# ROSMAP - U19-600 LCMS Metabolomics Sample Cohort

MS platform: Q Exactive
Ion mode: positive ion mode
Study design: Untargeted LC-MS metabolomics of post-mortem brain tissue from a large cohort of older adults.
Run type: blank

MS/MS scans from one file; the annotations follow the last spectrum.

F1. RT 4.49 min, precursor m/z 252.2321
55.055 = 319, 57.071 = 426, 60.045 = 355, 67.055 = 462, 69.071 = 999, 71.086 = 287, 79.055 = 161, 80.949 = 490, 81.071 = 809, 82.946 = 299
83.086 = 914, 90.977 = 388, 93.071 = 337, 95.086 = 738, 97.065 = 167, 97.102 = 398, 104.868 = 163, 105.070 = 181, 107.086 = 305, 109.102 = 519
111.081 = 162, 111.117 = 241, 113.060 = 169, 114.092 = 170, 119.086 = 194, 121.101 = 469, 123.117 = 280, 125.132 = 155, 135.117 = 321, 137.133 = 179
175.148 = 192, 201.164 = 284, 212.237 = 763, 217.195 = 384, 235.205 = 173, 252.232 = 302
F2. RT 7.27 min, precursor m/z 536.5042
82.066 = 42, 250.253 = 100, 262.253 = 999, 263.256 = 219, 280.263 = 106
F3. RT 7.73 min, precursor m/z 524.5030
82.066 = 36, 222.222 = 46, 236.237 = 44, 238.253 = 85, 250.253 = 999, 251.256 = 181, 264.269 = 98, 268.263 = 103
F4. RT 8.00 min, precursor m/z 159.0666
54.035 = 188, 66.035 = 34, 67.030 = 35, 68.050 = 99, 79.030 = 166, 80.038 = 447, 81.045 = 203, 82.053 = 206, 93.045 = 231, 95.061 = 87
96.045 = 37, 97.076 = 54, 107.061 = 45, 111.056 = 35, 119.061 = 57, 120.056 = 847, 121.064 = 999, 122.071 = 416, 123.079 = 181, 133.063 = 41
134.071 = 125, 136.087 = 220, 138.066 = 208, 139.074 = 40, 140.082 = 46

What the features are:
F1 (252.2321): Ion C16H30NO+, likely [M+H]+ of C16H29NO; structure open. (p = 0.78).
Annotated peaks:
  252.232: precursor
  217.195: C16H25+
  175.148: C13H19+
  137.133: C10H17+
  135.117: C10H15+
  125.132: C9H17+
  123.117: C9H15+
  121.101: C9H13+
  119.086: C9H11+
  114.092: C6H12NO+
  111.117: C8H15+
  111.081: C7H11O+
  109.102: C8H13+
  107.086: C8H11+
  105.070: C8H9+
  97.102: C7H13+
  97.065: C6H9O+
  95.086: C7H11+
  93.071: C7H9+
  83.086: C6H11+
  81.071: C6H9+
  79.055: C6H7+
  71.086: C5H11+
  69.071: C5H9+
  67.055: C5H7+
  60.045: C2H6NO+
  57.071: C4H9+
  55.055: C4H7+
F2 (536.5042): Ion C34H66NO3+, likely [M+H]+ of C34H65NO3; structure open. Class: Sphingolipids. (p = 0.94).
Annotated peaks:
  280.263: C18H34NO+
  262.253: C18H32N+
  250.253: C17H32N+
  82.066: C5H8N+
F3 (524.5030): Ion C33H66NO3+, likely [M+H]+ of C33H65NO3; structure open. Class: Sphingolipids. (p = 0.98).
Annotated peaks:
  268.263: C17H34NO+
  264.269: C18H34N+
  250.253: C17H32N+
  238.253: C16H32N+
  236.237: C16H30N+
  222.222: C15H28N+
F4 (159.0666): Level 4: C8H7N4+.
Annotated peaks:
  120.056: C6H6N3+
  119.061: C7H7N2+
  93.045: C5H5N2+
  81.045: C4H5N2+
  80.038: C4H4N2+•
  79.030: C4H3N2+
  54.035: C3H4N+
